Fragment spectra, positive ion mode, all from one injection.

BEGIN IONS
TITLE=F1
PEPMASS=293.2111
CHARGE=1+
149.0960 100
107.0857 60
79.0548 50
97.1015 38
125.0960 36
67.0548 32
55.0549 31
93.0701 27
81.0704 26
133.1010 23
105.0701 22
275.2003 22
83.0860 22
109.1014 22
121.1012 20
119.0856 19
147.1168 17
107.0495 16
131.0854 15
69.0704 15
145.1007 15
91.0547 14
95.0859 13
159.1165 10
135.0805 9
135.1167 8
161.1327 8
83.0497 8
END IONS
[M+H-H2O]+ of FA 18:3;O2, C18H30O4; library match, given at the level the spectrum supports. Compound class: fatty acid. RT = 5.5 min.
Annotated peaks: 275.2003 C18H27O2+; 161.1327 C12H17+; 159.1165 C12H15+; 149.0960 C10H13O+; 147.1168 C11H15+; 145.1007 C11H13+; 135.0805 C9H11O+; 131.0854 C10H11+; 125.0960 C8H13O+; 119.0856 C9H11+; 109.1014 C8H13+; 107.0857 C8H11+; 107.0495 C7H7O+; 105.0701 C8H9+; 97.1015 C7H13+; 95.0859 C7H11+; 93.0701 C7H9+; 91.0547 C7H7+; 83.0860 C6H11+; 83.0497 C5H7O+; 81.0704 C6H9+; 79.0548 C6H7+; 69.0704 C5H9+; 67.0548 C5H7+; 55.0549 C4H7+

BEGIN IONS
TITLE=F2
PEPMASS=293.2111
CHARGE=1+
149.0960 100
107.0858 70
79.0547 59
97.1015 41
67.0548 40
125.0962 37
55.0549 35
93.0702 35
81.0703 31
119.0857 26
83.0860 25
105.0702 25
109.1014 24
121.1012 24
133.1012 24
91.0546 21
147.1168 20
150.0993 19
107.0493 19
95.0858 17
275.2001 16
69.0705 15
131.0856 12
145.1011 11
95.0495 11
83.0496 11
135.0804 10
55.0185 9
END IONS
FA 18:3;O2, C18H30O4, [M+H-H2O]+ (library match). Belongs to fatty acid. RT = 5.6 min.
Annotated peaks: 275.2001 C18H27O2+; 149.0960 C10H13O+; 147.1168 C11H15+; 145.1011 C11H13+; 135.0804 C9H11O+; 131.0856 C10H11+; 125.0962 C8H13O+; 119.0857 C9H11+; 109.1014 C8H13+; 107.0858 C8H11+; 107.0493 C7H7O+; 105.0702 C8H9+; 97.1015 C7H13+; 95.0858 C7H11+; 95.0495 C6H7O+; 93.0702 C7H9+; 91.0546 C7H7+; 83.0860 C6H11+; 83.0496 C5H7O+; 81.0703 C6H9+; 79.0547 C6H7+; 69.0705 C5H9+; 67.0548 C5H7+; 55.0549 C4H7+; 55.0185 C3H3O+

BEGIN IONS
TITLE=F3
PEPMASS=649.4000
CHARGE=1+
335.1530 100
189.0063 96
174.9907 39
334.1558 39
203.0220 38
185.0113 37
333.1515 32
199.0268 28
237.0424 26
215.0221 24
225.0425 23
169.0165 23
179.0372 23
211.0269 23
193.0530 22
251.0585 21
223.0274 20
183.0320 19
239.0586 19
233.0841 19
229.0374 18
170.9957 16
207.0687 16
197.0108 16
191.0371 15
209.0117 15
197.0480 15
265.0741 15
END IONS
Unassigned. RT = 5.6 min

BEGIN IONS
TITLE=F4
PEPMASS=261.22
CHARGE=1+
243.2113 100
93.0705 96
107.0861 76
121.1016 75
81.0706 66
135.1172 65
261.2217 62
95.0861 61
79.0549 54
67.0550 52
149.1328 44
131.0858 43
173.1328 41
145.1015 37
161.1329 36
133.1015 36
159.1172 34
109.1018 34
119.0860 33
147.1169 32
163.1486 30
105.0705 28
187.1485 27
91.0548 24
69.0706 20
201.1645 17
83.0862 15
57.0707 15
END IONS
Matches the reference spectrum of FA 18:3: C18H30O2, ion [M+H-H2O]+. (fatty acid). RT = 5.6 min.
Annotated peaks: 261.2217 precursor; 243.2113 C18H27+; 201.1645 C15H21+; 187.1485 C14H19+; 173.1328 C13H17+; 163.1486 C12H19+; 161.1329 C12H17+; 159.1172 C12H15+; 149.1328 C11H17+; 147.1169 C11H15+; 145.1015 C11H13+; 131.0858 C10H11+; 119.0860 C9H11+; 109.1018 C8H13+; 107.0861 C8H11+; 105.0705 C8H9+; 95.0861 C7H11+; 93.0705 C7H9+; 91.0548 C7H7+; 83.0862 C6H11+; 81.0706 C6H9+; 79.0549 C6H7+; 69.0706 C5H9+; 67.0550 C5H7+; 57.0707 C4H9+

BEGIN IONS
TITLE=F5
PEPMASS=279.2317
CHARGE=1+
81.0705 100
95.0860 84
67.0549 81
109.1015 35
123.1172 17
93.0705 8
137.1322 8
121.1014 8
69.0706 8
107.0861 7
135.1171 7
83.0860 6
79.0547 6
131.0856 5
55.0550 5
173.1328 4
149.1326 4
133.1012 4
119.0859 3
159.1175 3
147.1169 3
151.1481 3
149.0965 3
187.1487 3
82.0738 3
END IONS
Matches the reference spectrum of FA 18:3: C18H30O2, ion [M+H]+. (fatty acid). RT = 5.7 min.
Annotated peaks: 151.1481 C11H19+; 149.1326 C11H17+; 149.0965 C10H13O+; 147.1169 C11H15+; 137.1322 C10H17+; 131.0856 C10H11+; 123.1172 C9H15+; 119.0859 C9H11+; 109.1015 C8H13+; 107.0861 C8H11+; 95.0860 C7H11+; 93.0705 C7H9+; 83.0860 C6H11+; 81.0705 C6H9+; 79.0547 C6H7+; 69.0706 C5H9+; 67.0549 C5H7+; 55.0550 C4H7+

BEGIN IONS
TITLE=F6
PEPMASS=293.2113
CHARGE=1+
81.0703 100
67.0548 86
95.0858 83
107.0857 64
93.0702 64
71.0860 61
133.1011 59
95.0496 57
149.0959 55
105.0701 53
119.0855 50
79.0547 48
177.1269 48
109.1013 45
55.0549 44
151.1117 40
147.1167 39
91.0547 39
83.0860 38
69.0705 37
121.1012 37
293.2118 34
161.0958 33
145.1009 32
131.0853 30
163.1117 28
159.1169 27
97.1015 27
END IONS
FA 18:3;O2, C18H30O4, [M+H-H2O]+ (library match). The places of the oxygens and of any double bond are not determined. Belongs to fatty acid. RT = 5.7 min.
Annotated peaks: 293.2118 precursor; 177.1269 C12H17O+; 163.1117 C11H15O+; 159.1169 C12H15+; 151.1117 C10H15O+; 149.0959 C10H13O+; 147.1167 C11H15+; 145.1009 C11H13+; 131.0853 C10H11+; 119.0855 C9H11+; 109.1013 C8H13+; 107.0857 C8H11+; 105.0701 C8H9+; 97.1015 C7H13+; 95.0858 C7H11+; 95.0496 C6H7O+; 93.0702 C7H9+; 91.0547 C7H7+; 83.0860 C6H11+; 81.0703 C6H9+; 79.0547 C6H7+; 69.0705 C5H9+; 67.0548 C5H7+; 55.0549 C4H7+

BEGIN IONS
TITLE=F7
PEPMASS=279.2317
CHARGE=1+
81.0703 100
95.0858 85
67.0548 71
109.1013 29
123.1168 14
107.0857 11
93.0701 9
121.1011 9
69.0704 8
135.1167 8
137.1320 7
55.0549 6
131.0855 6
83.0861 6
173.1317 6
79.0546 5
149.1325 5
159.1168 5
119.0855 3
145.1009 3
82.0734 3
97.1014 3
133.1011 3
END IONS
C18H30O2, seen as [M+H]+: FA 18:3. The chain is known only by its carbons and double bonds. Compound class: fatty acid. RT = 5.8 min.
Annotated peaks: 149.1325 C11H17+; 145.1009 C11H13+; 137.1320 C10H17+; 131.0855 C10H11+; 123.1168 C9H15+; 119.0855 C9H11+; 109.1013 C8H13+; 107.0857 C8H11+; 97.1014 C7H13+; 95.0858 C7H11+; 93.0701 C7H9+; 83.0861 C6H11+; 81.0703 C6H9+; 79.0546 C6H7+; 69.0704 C5H9+; 67.0548 C5H7+; 55.0549 C4H7+

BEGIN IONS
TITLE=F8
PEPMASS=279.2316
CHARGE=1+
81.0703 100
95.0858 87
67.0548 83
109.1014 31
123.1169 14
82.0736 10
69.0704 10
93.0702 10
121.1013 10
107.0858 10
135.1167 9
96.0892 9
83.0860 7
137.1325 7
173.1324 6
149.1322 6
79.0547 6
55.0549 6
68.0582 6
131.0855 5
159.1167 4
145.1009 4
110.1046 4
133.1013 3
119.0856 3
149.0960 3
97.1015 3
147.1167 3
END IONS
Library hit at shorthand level: FA 18:2;O | C18H32O3 | [M+H-H2O]+. (fatty acid). RT = 5.8 min.
Annotated peaks: 149.1322 C11H17+; 149.0960 C10H13O+; 147.1167 C11H15+; 145.1009 C11H13+; 137.1325 C10H17+; 131.0855 C10H11+; 123.1169 C9H15+; 119.0856 C9H11+; 109.1014 C8H13+; 107.0858 C8H11+; 97.1015 C7H13+; 95.0858 C7H11+; 93.0702 C7H9+; 83.0860 C6H11+; 81.0703 C6H9+; 79.0547 C6H7+; 69.0704 C5H9+; 67.0548 C5H7+; 55.0549 C4H7+

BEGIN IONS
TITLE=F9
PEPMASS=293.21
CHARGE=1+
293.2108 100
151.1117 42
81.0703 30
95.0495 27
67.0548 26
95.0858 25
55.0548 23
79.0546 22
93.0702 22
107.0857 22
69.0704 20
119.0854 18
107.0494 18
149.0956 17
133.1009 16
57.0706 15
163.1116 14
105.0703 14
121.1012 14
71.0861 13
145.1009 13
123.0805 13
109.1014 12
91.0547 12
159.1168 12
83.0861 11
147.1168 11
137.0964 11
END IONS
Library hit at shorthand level: FA 18:3;O2 | C18H30O4 | [M+H-H2O]+. Belongs to fatty acid. RT = 5.8 min.
Annotated peaks: 293.2108 precursor; 163.1116 C11H15O+; 159.1168 C12H15+; 151.1117 C10H15O+; 149.0956 C10H13O+; 147.1168 C11H15+; 145.1009 C11H13+; 137.0964 C9H13O+; 123.0805 C8H11O+; 119.0854 C9H11+; 109.1014 C8H13+; 107.0857 C8H11+; 107.0494 C7H7O+; 105.0703 C8H9+; 95.0858 C7H11+; 95.0495 C6H7O+; 93.0702 C7H9+; 91.0547 C7H7+; 83.0861 C6H11+; 81.0703 C6H9+; 79.0546 C6H7+; 71.0861 C5H11+; 69.0704 C5H9+; 67.0548 C5H7+; 57.0706 C4H9+; 55.0548 C4H7+

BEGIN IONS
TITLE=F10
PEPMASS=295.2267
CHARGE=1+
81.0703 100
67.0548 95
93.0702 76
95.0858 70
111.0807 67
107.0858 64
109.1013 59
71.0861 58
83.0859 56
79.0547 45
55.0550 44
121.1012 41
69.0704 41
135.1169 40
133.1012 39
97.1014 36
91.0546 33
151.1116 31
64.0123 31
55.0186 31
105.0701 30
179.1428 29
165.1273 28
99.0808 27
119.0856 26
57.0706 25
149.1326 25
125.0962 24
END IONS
FA 18:3;O, C18H30O3, [M+H]+ (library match). Belongs to fatty acid. RT = 5.8 min.
Annotated peaks: 179.1428 C12H19O+; 165.1273 C11H17O+; 151.1116 C10H15O+; 149.1326 C11H17+; 125.0962 C8H13O+; 119.0856 C9H11+; 109.1013 C8H13+; 107.0858 C8H11+; 105.0701 C8H9+; 99.0808 C6H11O+; 97.1014 C7H13+; 95.0858 C7H11+; 93.0702 C7H9+; 91.0546 C7H7+; 83.0859 C6H11+; 81.0703 C6H9+; 79.0547 C6H7+; 71.0861 C5H11+; 69.0704 C5H9+; 67.0548 C5H7+; 57.0706 C4H9+; 55.0550 C4H7+

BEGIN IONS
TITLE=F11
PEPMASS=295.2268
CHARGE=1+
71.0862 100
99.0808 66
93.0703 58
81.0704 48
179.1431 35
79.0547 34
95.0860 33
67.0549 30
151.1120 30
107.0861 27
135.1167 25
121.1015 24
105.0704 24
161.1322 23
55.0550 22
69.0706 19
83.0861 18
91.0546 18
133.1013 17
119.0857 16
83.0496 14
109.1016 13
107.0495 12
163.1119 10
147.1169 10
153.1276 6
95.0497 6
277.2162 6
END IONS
[M+H]+ of FA 18:3;O, C18H30O3; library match, given at the level the spectrum supports. Class: fatty acid. RT = 5.9 min.
Annotated peaks: 277.2162 C18H29O2+; 179.1431 C12H19O+; 163.1119 C11H15O+; 161.1322 C12H17+; 153.1276 C10H17O+; 151.1120 C10H15O+; 147.1169 C11H15+; 119.0857 C9H11+; 109.1016 C8H13+; 107.0861 C8H11+; 107.0495 C7H7O+; 105.0704 C8H9+; 99.0808 C6H11O+; 95.0860 C7H11+; 95.0497 C6H7O+; 93.0703 C7H9+; 91.0546 C7H7+; 83.0861 C6H11+; 83.0496 C5H7O+; 81.0704 C6H9+; 79.0547 C6H7+; 71.0862 C5H11+; 69.0706 C5H9+; 67.0549 C5H7+; 55.0550 C4H7+

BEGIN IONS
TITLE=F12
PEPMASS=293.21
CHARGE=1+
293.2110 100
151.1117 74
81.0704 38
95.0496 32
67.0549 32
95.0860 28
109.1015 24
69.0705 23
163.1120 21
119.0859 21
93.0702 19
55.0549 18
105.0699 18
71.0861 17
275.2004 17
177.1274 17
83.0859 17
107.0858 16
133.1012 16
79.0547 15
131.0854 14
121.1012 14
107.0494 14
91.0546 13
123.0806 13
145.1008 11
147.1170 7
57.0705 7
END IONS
The ion is best explained as C18H29O3+. RT = 5.9 min.
Annotated peaks: 293.2110 precursor; 275.2004 C18H27O2+; 177.1274 C12H17O+; 163.1120 C11H15O+; 151.1117 C10H15O+; 147.1170 C11H15+; 145.1008 C11H13+; 131.0854 C10H11+; 123.0806 C8H11O+; 119.0859 C9H11+; 109.1015 C8H13+; 107.0858 C8H11+; 107.0494 C7H7O+; 105.0699 C8H9+; 95.0860 C7H11+; 95.0496 C6H7O+; 93.0702 C7H9+; 91.0546 C7H7+; 83.0859 C6H11+; 81.0704 C6H9+; 79.0547 C6H7+; 71.0861 C5H11+; 69.0705 C5H9+; 67.0549 C5H7+; 57.0705 C4H9+; 55.0549 C4H7+

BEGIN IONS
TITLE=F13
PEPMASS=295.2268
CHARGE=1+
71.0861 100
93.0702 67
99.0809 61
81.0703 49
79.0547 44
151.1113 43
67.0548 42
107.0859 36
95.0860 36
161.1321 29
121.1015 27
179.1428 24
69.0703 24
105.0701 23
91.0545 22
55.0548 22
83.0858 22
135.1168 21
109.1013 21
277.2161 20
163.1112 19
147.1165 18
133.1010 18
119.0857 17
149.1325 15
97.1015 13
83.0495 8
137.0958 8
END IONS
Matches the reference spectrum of FA 18:3;O: C18H30O3, ion [M+H]+. Class: fatty acid. RT = 5.9 min.
Annotated peaks: 277.2161 C18H29O2+; 179.1428 C12H19O+; 163.1112 C11H15O+; 161.1321 C12H17+; 151.1113 C10H15O+; 149.1325 C11H17+; 147.1165 C11H15+; 137.0958 C9H13O+; 119.0857 C9H11+; 109.1013 C8H13+; 107.0859 C8H11+; 105.0701 C8H9+; 99.0809 C6H11O+; 97.1015 C7H13+; 95.0860 C7H11+; 93.0702 C7H9+; 91.0545 C7H7+; 83.0858 C6H11+; 83.0495 C5H7O+; 81.0703 C6H9+; 79.0547 C6H7+; 71.0861 C5H11+; 69.0703 C5H9+; 67.0548 C5H7+; 55.0548 C4H7+

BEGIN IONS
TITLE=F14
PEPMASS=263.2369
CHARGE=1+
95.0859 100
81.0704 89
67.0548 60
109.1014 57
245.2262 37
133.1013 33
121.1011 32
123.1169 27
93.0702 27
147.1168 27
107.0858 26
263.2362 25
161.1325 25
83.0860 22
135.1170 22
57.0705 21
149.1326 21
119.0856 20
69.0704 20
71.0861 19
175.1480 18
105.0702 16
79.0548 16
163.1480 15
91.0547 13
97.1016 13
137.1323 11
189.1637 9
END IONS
2,4,6-Tri-tert-butylphenol, C18H30O, [M+H]+, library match (level 2). SMILES CC(C)(C)c1cc(C(C)(C)C)c(O)c(C(C)(C)C)c1. Class: Benzenoids / Benzene and substituted derivatives. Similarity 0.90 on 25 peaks. RT = 5.9 min.
Annotated peaks: 263.2362 precursor; 245.2262 C18H29+; 189.1637 C14H21+; 175.1480 C13H19+; 163.1480 C12H19+; 161.1325 C12H17+; 149.1326 C11H17+; 147.1168 C11H15+; 123.1169 C9H15+; 119.0856 C9H11+; 109.1014 C8H13+; 107.0858 C8H11+; 105.0702 C8H9+; 95.0859 C7H11+; 93.0702 C7H9+; 91.0547 C7H7+; 83.0860 C6H11+; 81.0704 C6H9+; 79.0548 C6H7+; 69.0704 C5H9+; 67.0548 C5H7+; 57.0705 C4H9+

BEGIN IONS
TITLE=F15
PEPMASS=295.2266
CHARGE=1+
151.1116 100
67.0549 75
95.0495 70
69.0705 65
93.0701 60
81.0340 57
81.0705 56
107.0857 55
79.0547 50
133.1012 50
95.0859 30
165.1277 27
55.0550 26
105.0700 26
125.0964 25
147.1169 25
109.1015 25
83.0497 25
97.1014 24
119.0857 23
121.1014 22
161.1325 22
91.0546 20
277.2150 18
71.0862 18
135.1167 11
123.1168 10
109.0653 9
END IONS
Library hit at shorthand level: FA 18:3;O | C18H30O3 | [M+H]+. (fatty acid). RT = 6.0 min.
Annotated peaks: 165.1277 C11H17O+; 161.1325 C12H17+; 151.1116 C10H15O+; 147.1169 C11H15+; 125.0964 C8H13O+; 123.1168 C9H15+; 119.0857 C9H11+; 109.1015 C8H13+; 109.0653 C7H9O+; 107.0857 C8H11+; 105.0700 C8H9+; 97.1014 C7H13+; 95.0859 C7H11+; 95.0495 C6H7O+; 93.0701 C7H9+; 91.0546 C7H7+; 83.0497 C5H7O+; 81.0705 C6H9+; 81.0340 C5H5O+; 79.0547 C6H7+; 71.0862 C5H11+; 69.0705 C5H9+; 67.0549 C5H7+; 55.0550 C4H7+

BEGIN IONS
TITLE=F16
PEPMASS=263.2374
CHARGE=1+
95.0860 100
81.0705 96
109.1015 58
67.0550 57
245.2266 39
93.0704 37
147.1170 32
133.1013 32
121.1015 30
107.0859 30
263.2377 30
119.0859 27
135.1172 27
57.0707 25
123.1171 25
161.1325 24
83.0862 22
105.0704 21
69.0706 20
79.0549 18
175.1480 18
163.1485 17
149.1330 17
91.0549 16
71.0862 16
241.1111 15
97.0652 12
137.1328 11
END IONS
FA 18:2, C18H32O2, [M+H-H2O]+ (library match). Class: fatty acid. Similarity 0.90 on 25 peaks. RT = 6.0 min.
Annotated peaks: 263.2377 precursor; 175.1480 C13H19+; 161.1325 C12H17+; 149.1330 C11H17+; 147.1170 C11H15+; 137.1328 C10H17+; 123.1171 C9H15+; 119.0859 C9H11+; 109.1015 C8H13+; 107.0859 C8H11+; 105.0704 C8H9+; 97.0652 C6H9O+; 95.0860 C7H11+; 93.0704 C7H9+; 91.0549 C7H7+; 83.0862 C6H11+; 81.0705 C6H9+; 79.0549 C6H7+; 71.0862 C5H11+; 69.0706 C5H9+; 67.0550 C5H7+; 57.0707 C4H9+

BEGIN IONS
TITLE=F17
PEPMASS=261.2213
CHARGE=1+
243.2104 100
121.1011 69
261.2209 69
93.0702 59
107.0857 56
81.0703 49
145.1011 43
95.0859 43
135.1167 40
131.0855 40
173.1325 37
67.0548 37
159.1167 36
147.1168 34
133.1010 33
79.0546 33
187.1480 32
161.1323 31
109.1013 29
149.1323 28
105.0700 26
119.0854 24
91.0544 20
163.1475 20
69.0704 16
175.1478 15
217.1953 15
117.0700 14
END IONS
[M+H-H2O]+ of FA 18:3, C18H30O2; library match, given at the level the spectrum supports. Compound class: fatty acid. RT = 6.0 min.
Annotated peaks: 261.2209 precursor; 243.2104 C18H27+; 217.1953 C16H25+; 187.1480 C14H19+; 175.1478 C13H19+; 173.1325 C13H17+; 161.1323 C12H17+; 159.1167 C12H15+; 149.1323 C11H17+; 147.1168 C11H15+; 145.1011 C11H13+; 131.0855 C10H11+; 119.0854 C9H11+; 117.0700 C9H9+; 109.1013 C8H13+; 107.0857 C8H11+; 105.0700 C8H9+; 95.0859 C7H11+; 93.0702 C7H9+; 91.0544 C7H7+; 81.0703 C6H9+; 79.0546 C6H7+; 69.0704 C5H9+; 67.0548 C5H7+

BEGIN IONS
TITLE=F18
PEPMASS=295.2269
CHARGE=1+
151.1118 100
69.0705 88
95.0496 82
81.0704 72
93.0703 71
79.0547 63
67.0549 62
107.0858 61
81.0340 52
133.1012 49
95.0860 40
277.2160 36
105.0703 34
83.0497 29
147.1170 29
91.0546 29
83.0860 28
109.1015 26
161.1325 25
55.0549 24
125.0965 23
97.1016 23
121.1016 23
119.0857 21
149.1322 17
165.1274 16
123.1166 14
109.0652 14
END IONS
[M+H]+ of FA 18:3;O, C18H30O3; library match, given at the level the spectrum supports. Compound class: fatty acid. RT = 6.0 min.
Annotated peaks: 277.2160 C18H29O2+; 165.1274 C11H17O+; 161.1325 C12H17+; 151.1118 C10H15O+; 149.1322 C11H17+; 147.1170 C11H15+; 125.0965 C8H13O+; 123.1166 C9H15+; 119.0857 C9H11+; 109.1015 C8H13+; 109.0652 C7H9O+; 107.0858 C8H11+; 105.0703 C8H9+; 97.1016 C7H13+; 95.0860 C7H11+; 95.0496 C6H7O+; 93.0703 C7H9+; 91.0546 C7H7+; 83.0860 C6H11+; 83.0497 C5H7O+; 81.0704 C6H9+; 81.0340 C5H5O+; 79.0547 C6H7+; 69.0705 C5H9+; 67.0549 C5H7+; 55.0549 C4H7+

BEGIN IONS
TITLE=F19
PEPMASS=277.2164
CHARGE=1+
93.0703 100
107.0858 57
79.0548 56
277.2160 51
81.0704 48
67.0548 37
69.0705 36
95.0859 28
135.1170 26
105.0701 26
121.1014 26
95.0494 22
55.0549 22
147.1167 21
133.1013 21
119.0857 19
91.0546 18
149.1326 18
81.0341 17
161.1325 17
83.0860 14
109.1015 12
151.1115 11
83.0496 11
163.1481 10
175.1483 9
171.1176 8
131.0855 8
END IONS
[M+H]+ of FA 18:4, C18H28O2; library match, given at the level the spectrum supports. Compound class: fatty acid. Possibly an in-source product of F18. RT = 6.1 min.
Annotated peaks: 277.2160 precursor; 175.1483 C13H19+; 163.1481 C12H19+; 161.1325 C12H17+; 151.1115 C10H15O+; 149.1326 C11H17+; 147.1167 C11H15+; 131.0855 C10H11+; 119.0857 C9H11+; 109.1015 C8H13+; 107.0858 C8H11+; 105.0701 C8H9+; 95.0859 C7H11+; 95.0494 C6H7O+; 93.0703 C7H9+; 91.0546 C7H7+; 83.0860 C6H11+; 83.0496 C5H7O+; 81.0704 C6H9+; 81.0341 C5H5O+; 79.0548 C6H7+; 69.0705 C5H9+; 67.0548 C5H7+; 55.0549 C4H7+

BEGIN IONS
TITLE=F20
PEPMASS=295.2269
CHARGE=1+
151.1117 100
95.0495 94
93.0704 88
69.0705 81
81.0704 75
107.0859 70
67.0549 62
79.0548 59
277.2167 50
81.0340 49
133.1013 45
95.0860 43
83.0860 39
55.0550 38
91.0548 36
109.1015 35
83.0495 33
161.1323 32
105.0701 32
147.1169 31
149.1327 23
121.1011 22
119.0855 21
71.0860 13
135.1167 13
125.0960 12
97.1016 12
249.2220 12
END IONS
Lipid FA 18:3;O (C18H30O3, [M+H]+), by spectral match. (fatty acid). RT = 6.1 min.
Annotated peaks: 277.2167 C18H29O2+; 249.2220 C17H29O+; 161.1323 C12H17+; 151.1117 C10H15O+; 149.1327 C11H17+; 147.1169 C11H15+; 125.0960 C8H13O+; 119.0855 C9H11+; 109.1015 C8H13+; 107.0859 C8H11+; 105.0701 C8H9+; 97.1016 C7H13+; 95.0860 C7H11+; 95.0495 C6H7O+; 93.0704 C7H9+; 91.0548 C7H7+; 83.0860 C6H11+; 83.0495 C5H7O+; 81.0704 C6H9+; 81.0340 C5H5O+; 79.0548 C6H7+; 71.0860 C5H11+; 69.0705 C5H9+; 67.0549 C5H7+; 55.0550 C4H7+

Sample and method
Species: Euphorbiaceae
Acquired on: Q-Exactive Plus
Preparation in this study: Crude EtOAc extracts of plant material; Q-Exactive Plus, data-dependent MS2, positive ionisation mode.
Material: plant crude extract
Method: Q-Exactive Plus, ddMS2, positive mode
Extract: ethyl acetate
Setting: New Caledonia
Data set: New Caledonian Euphorbiaceae part1
Tags: euphorbiaceae, new-caledonia
